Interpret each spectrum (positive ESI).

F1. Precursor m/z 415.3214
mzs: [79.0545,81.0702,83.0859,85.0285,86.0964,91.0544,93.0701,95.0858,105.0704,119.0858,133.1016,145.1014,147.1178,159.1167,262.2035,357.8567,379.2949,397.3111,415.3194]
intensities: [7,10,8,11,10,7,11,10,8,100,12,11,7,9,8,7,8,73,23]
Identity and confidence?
Ion formula C27H43O3+; adduct and structure open. Likely class: Steroids and steroid derivatives. It comes off at 426 s.
Annotated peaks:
- 79.0545 C6H7+
- 81.0702 C6H9+
- 83.0859 C6H11+
- 85.0285 C4H5O2+
- 91.0544 C7H7+
- 93.0701 C7H9+
- 95.0858 C7H11+
- 105.0704 C8H9+
- 119.0858 C9H11+
- 133.1016 C10H13+
- 145.1014 C11H13+
- 147.1178 C11H15+
- 159.1167 C12H15+
- 397.3111 C27H41O2+ (H2O lost)
- 415.3194 C27H43O3+ (precursor)

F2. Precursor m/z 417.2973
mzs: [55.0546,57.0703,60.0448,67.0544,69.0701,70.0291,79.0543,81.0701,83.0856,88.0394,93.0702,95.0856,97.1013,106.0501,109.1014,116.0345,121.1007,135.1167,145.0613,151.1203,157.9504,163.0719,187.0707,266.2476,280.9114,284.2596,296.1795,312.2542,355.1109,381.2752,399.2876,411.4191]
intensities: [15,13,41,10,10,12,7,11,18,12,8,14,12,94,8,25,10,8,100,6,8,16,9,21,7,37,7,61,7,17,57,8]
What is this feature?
Likely formula C21H40N2O6 ([M+H]+, ion C21H41N2O6+). It comes off at 429 s.
Possible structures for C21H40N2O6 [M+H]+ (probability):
- CCCCCCCCCCCCCC(O)CC(=O)NCC(=O)NC(CO)C(=O)O (in silico), p=0.15
- CC(C)CCCCCCCCCCC(O)CC(=O)NCC(=O)NC(CO)C(=O)O (in silico), p=0.06
- something else, p=0.79
Annotated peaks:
- 55.0546 C4H7+
- 57.0703 C4H9+
- 60.0448 C2H6NO+
- 67.0544 C5H7+
- 69.0701 C5H9+
- 70.0291 C3H4NO+
- 79.0543 C6H7+
- 81.0701 C6H9+
- 83.0856 C6H11+
- 88.0394 C3H6NO2+
- 93.0702 C7H9+
- 95.0856 C7H11+
- 97.1013 C7H13+
- 106.0501 C3H8NO3+
- 109.1014 C8H13+
- 116.0345 C4H6NO3+
- 121.1007 C9H13+
- 135.1167 C10H15+
- 145.0613 C5H9N2O3+
- 163.0719 C5H11N2O4+
- 187.0707 C7H11N2O4+
- 266.2476 C17H32NO+ (C4H9NO5 lost)
- 284.2596 C17H34NO2+ (C4H7NO4 lost)
- 312.2542 C18H34NO3+ (C3H7NO3 lost)
- 381.2752 C21H37N2O4+ (2 H2O lost)
- 399.2876 C21H39N2O5+ (H2O lost)

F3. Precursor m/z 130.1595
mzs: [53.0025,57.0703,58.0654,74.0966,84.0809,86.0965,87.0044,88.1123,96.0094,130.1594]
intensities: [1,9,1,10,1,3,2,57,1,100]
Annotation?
Ion formula C8H20N+; adduct and structure open. May be an in-source fragment. It comes off at 430 s.
Annotated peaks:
- 57.0703 C4H9+ (C4H11N lost)
- 74.0966 C4H12N+ (C4H8 lost)
- 86.0965 C5H12N+ (C3H8 lost)
- 88.1123 C5H14N+ (C3H6 lost)
- 130.1594 C8H20N+ (precursor)

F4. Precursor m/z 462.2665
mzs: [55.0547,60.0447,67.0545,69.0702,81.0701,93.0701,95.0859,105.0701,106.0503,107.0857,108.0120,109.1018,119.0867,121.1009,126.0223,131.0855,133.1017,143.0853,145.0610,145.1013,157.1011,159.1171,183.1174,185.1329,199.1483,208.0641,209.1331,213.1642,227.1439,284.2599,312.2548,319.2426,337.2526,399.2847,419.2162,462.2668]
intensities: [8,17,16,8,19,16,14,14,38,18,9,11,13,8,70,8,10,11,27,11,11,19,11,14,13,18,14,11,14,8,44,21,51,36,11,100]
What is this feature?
The ion is best explained as C26H40NO4S+. It comes off at 433 s.
Annotated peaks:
- 55.0547 C4H7+
- 60.0447 C2H6NO+
- 67.0545 C5H7+
- 69.0702 C5H9+
- 81.0701 C6H9+
- 93.0701 C7H9+
- 95.0859 C7H11+
- 105.0701 C8H9+
- 106.0503 C3H8NO3+
- 107.0857 C8H11+
- 108.0120 C2H6NO2S+
- 109.1018 C8H13+
- 119.0867 C9H11+
- 121.1009 C9H13+
- 126.0223 C2H8NO3S+
- 131.0855 C10H11+
- 133.1017 C10H13+
- 143.0853 C11H11+
- 145.1013 C11H13+
- 157.1011 C12H13+
- 159.1171 C12H15+
- 183.1174 C14H15+
- 185.1329 C14H17+
- 199.1483 C15H19+
- 208.0641 C7H14NO4S+
- 209.1331 C16H17+
- 213.1642 C16H21+
- 227.1439 C16H19O+
- 284.2599 C17H34NO2+ (C9H6O2S lost)
- 312.2548 C18H34NO3+ (C8H6OS lost)
- 319.2426 C24H31+ (C2H9NO4S lost)
- 337.2526 C24H33O+ (C2H7NO3S lost)
- 462.2668 C26H40NO4S+ (precursor)

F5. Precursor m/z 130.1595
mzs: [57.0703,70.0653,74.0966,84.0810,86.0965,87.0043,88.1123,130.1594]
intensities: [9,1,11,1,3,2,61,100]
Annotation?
Ion formula C8H20N+; adduct and structure open. May be an in-source fragment. It comes off at 433 s.
Annotated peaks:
- 57.0703 C4H9+ (C4H11N lost)
- 74.0966 C4H12N+ (C4H8 lost)
- 86.0965 C5H12N+ (C3H8 lost)
- 88.1123 C5H14N+ (C3H6 lost)
- 130.1594 C8H20N+ (precursor)

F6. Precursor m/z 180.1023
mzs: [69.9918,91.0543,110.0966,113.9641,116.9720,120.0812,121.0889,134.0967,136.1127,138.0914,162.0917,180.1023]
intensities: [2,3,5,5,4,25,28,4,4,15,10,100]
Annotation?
Ion formula C10H14NO2+; adduct and structure open. May be an in-source fragment. It comes off at 433 s.
Annotated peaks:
- 69.9918 C2NO2+ (C8H14 lost)
- 91.0543 C7H7+ (C3H7NO2 lost)
- 110.0966 C7H12N+ (C3H2O2 lost)
- 120.0812 C8H10N+ (C2H4O2 lost)
- 121.0889 C8H11N+•
- 134.0967 C9H12N+ (CH2O2 lost)
- 136.1127 C9H14N+ (CO2 lost)
- 138.0914 C8H12NO+ (C2H2O lost)
- 162.0917 C10H12NO+ (H2O lost)
- 180.1023 C10H14NO2+ (precursor)

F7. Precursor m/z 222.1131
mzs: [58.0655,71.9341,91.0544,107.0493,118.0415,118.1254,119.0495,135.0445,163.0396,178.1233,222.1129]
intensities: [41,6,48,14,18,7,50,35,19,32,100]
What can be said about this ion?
Ion formula C12H16NO3+; adduct and structure open. It comes off at 435 s.
Annotated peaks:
- 58.0655 C3H8N+ (C9H8O3 lost)
- 91.0544 C7H7+ (C5H9NO3 lost)
- 107.0493 C7H7O+ (C5H9NO2 lost)
- 118.0415 C8H6O+•
- 119.0495 C8H7O+ (C4H9NO2 lost)
- 135.0445 C8H7O2+ (C4H9NO lost)
- 163.0396 C9H7O3+ (C3H9N lost)
- 178.1233 C11H16NO+ (CO2 lost)
- 222.1129 C12H16NO3+ (precursor)

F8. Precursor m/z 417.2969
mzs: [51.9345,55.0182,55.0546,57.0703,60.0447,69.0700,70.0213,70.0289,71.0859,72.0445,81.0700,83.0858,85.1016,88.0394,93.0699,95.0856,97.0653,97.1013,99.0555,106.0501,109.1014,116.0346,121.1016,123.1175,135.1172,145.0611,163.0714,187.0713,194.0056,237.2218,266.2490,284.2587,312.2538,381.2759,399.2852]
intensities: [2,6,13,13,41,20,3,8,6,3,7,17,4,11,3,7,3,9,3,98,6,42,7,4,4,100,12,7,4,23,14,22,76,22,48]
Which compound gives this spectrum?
Likely formula C21H40N2O6 ([M+H]+, ion C21H41N2O6+). It comes off at 436 s.
Possible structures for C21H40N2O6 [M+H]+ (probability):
- CCCCCCCCCCCCCC(O)CC(=O)NCC(=O)NC(CO)C(=O)O (in silico), p=0.15
- CC(C)CCCCCCCCCCC(O)CC(=O)NCC(=O)NC(CO)C(=O)O (in silico), p=0.06
- something else, p=0.79
Annotated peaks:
- 55.0182 C3H3O+
- 55.0546 C4H7+
- 57.0703 C4H9+
- 60.0447 C2H6NO+
- 69.0700 C5H9+
- 70.0289 C3H4NO+
- 71.0859 C5H11+
- 81.0700 C6H9+
- 83.0858 C6H11+
- 85.1016 C6H13+
- 88.0394 C3H6NO2+
- 95.0856 C7H11+
- 97.1013 C7H13+
- 106.0501 C3H8NO3+
- 109.1014 C8H13+
- 116.0346 C4H6NO3+
- 121.1016 C9H13+
- 135.1172 C10H15+
- 145.0611 C5H9N2O3+
- 163.0714 C5H11N2O4+
- 187.0713 C7H11N2O4+
- 237.2218 C16H29O+ (C5H12N2O5 lost)
- 266.2490 C17H32NO+ (C4H9NO5 lost)
- 284.2587 C17H34NO2+ (C4H7NO4 lost)
- 312.2538 C18H34NO3+ (C3H7NO3 lost)
- 381.2759 C21H37N2O4+ (2 H2O lost)
- 399.2852 C21H39N2O5+ (H2O lost)

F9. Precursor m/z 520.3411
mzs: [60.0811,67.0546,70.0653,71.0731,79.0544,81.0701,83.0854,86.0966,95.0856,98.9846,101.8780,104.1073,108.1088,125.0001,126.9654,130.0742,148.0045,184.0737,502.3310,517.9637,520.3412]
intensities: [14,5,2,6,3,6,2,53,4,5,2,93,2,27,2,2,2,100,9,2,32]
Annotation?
LPC 18:2, C26H50NO7P, [M+H]+; lysophosphatidylcholine by its class-specific fragments. It comes off at 436 s.
Annotated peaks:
- 60.0811 C3H10N+
- 67.0546 C5H7+
- 81.0701 C6H9+
- 86.0966 C5H12N+
- 98.9846 H4O4P+
- 104.1073 C5H14NO+
- 125.0001 C2H6O4P+
- 184.0737 C5H15NO4P+
- 502.3310 C26H49NO6P+ (H2O lost)
- 520.3412 C26H51NO7P+ (precursor)

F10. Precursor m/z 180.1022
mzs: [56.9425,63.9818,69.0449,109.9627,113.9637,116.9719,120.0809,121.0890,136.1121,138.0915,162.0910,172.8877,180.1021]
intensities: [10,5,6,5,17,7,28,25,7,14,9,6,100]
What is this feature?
Ion formula C10H14NO2+; adduct and structure open. May be an in-source fragment. It comes off at 438 s.
Annotated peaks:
- 120.0809 C8H10N+ (C2H4O2 lost)
- 121.0890 C8H11N+•
- 136.1121 C9H14N+ (CO2 lost)
- 138.0915 C8H12NO+ (C2H2O lost)
- 162.0910 C10H12NO+ (H2O lost)
- 180.1021 C10H14NO2+ (precursor)

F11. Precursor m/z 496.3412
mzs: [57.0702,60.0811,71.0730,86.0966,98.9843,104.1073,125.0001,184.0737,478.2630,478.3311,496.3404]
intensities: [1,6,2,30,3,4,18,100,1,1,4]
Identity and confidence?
Lipid: LPC 16:0 (C24H50NO7P, [M+H]+). It comes off at 439 s.
Annotated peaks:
- 60.0811 C3H10N+
- 86.0966 C5H12N+
- 125.0001 C2H6O4P+
- 184.0737 C5H15NO4P+
- 496.3404 C24H51NO7P+ (precursor)

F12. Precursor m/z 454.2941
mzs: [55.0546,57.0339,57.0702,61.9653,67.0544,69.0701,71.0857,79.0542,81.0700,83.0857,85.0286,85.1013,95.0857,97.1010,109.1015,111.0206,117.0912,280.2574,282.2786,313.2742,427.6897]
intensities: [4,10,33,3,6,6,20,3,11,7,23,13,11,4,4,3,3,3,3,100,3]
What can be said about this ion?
Level 3: LPE 16:0 | C21H44NO7P | [M+H]+. It comes off at 439 s.
Annotated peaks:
- 55.0546 C4H7+
- 57.0339 C3H5O+
- 57.0702 C4H9+
- 67.0544 C5H7+
- 69.0701 C5H9+
- 71.0857 C5H11+
- 81.0700 C6H9+
- 83.0857 C6H11+
- 85.0286 C4H5O2+
- 85.1013 C6H13+
- 95.0857 C7H11+
- 109.1015 C8H13+
- 313.2742 C19H37O3+ (C2H8NO4P lost)

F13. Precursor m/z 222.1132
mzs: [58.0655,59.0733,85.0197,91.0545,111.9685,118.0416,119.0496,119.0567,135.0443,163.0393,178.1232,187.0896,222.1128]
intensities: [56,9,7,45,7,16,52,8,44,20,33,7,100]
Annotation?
Ion formula C12H16NO3+; adduct and structure open. It comes off at 439 s.
Annotated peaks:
- 58.0655 C3H8N+ (C9H8O3 lost)
- 91.0545 C7H7+ (C5H9NO3 lost)
- 118.0416 C8H6O+•
- 119.0496 C8H7O+ (C4H9NO2 lost)
- 135.0443 C8H7O2+ (C4H9NO lost)
- 163.0393 C9H7O3+ (C3H9N lost)
- 178.1232 C11H16NO+ (CO2 lost)
- 222.1128 C12H16NO3+ (precursor)

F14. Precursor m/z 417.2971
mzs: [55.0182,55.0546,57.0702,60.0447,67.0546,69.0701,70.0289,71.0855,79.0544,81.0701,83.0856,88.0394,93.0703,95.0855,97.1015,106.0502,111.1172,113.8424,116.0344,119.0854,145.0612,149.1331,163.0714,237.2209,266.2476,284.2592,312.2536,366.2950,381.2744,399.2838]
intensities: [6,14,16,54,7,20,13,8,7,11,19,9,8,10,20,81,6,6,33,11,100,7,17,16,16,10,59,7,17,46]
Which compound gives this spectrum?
Likely formula C21H40N2O6 ([M+H]+, ion C21H41N2O6+). Likely class: Carboxylic acids and derivatives. It comes off at 440 s.
Possible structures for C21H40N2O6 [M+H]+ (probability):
- CCCCCCCCCCCCCC(O)CC(=O)NCC(=O)NC(CO)C(=O)O (in silico), p=0.15
- CC(C)CCCCCCCCCCC(O)CC(=O)NCC(=O)NC(CO)C(=O)O (in silico), p=0.06
- something else, p=0.79
Annotated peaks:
- 55.0182 C3H3O+
- 55.0546 C4H7+
- 57.0702 C4H9+
- 60.0447 C2H6NO+
- 67.0546 C5H7+
- 69.0701 C5H9+
- 70.0289 C3H4NO+
- 71.0855 C5H11+
- 79.0544 C6H7+
- 81.0701 C6H9+
- 83.0856 C6H11+
- 88.0394 C3H6NO2+
- 93.0703 C7H9+
- 95.0855 C7H11+
- 97.1015 C7H13+
- 106.0502 C3H8NO3+
- 111.1172 C8H15+
- 116.0344 C4H6NO3+
- 119.0854 C9H11+
- 145.0612 C5H9N2O3+
- 149.1331 C11H17+
- 163.0714 C5H11N2O4+
- 237.2209 C16H29O+ (C5H12N2O5 lost)
- 266.2476 C17H32NO+ (C4H9NO5 lost)
- 284.2592 C17H34NO2+ (C4H7NO4 lost)
- 312.2536 C18H34NO3+ (C3H7NO3 lost)
- 381.2744 C21H37N2O4+ (2 H2O lost)
- 399.2838 C21H39N2O5+ (H2O lost)

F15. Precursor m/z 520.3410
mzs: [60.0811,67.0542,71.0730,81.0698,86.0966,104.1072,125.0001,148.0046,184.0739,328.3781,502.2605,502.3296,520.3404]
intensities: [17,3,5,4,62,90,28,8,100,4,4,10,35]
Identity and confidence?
Fragments are those of a lysophosphatidylcholine. Mass fits LPC 18:2, C26H50NO7P, as [M+H]+. It comes off at 440 s.
Annotated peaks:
- 60.0811 C3H10N+
- 81.0698 C6H9+
- 86.0966 C5H12N+
- 104.1072 C5H14NO+
- 125.0001 C2H6O4P+
- 184.0739 C5H15NO4P+
- 502.3296 C26H49NO6P+ (H2O lost)
- 520.3404 C26H51NO7P+ (precursor)

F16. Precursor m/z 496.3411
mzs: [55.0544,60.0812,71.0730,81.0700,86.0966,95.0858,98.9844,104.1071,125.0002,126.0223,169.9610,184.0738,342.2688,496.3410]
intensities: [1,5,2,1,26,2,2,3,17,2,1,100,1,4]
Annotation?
lysophosphatidylcholine; LPC 16:0; C24H50NO7P; [M+H]+. It comes off at 442 s.
Annotated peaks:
- 60.0812 C3H10N+
- 86.0966 C5H12N+
- 125.0002 C2H6O4P+
- 184.0738 C5H15NO4P+
- 496.3410 C24H51NO7P+ (precursor)

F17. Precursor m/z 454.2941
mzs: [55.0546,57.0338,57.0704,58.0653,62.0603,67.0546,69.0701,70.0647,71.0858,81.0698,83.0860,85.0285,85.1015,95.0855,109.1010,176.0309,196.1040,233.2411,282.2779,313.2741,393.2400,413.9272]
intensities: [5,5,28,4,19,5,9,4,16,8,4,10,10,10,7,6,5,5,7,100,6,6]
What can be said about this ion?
Level 3: LPE 16:0 | C21H44NO7P | [M+H]+. It comes off at 442 s.
Annotated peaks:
- 55.0546 C4H7+
- 57.0338 C3H5O+
- 57.0704 C4H9+
- 58.0653 C3H8N+
- 62.0603 C2H8NO+
- 67.0546 C5H7+
- 69.0701 C5H9+
- 70.0647 C4H8N+
- 71.0858 C5H11+
- 81.0698 C6H9+
- 83.0860 C6H11+
- 85.0285 C4H5O2+
- 85.1015 C6H13+
- 95.0855 C7H11+
- 109.1010 C8H13+
- 313.2741 C19H37O3+ (C2H8NO4P lost)
- 393.2400 C19H38O6P+ (C2H7NO lost)

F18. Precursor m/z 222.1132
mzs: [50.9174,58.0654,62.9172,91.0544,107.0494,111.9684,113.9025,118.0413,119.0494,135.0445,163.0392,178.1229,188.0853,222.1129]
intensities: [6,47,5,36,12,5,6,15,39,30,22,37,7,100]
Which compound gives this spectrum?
Ion formula C12H16NO3+; adduct and structure open. It comes off at 443 s.
Annotated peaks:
- 58.0654 C3H8N+ (C9H8O3 lost)
- 91.0544 C7H7+ (C5H9NO3 lost)
- 107.0494 C7H7O+ (C5H9NO2 lost)
- 118.0413 C8H6O+•
- 119.0494 C8H7O+ (C4H9NO2 lost)
- 135.0445 C8H7O2+ (C4H9NO lost)
- 163.0392 C9H7O3+ (C3H9N lost)
- 178.1229 C11H16NO+ (CO2 lost)
- 222.1129 C12H16NO3+ (precursor)

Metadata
Organism or sample type: Mus musculus
MS platform: Q Exactive
This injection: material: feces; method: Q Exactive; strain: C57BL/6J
Data set: Hyperglycemic Gut Antibiotic Resilience
Repository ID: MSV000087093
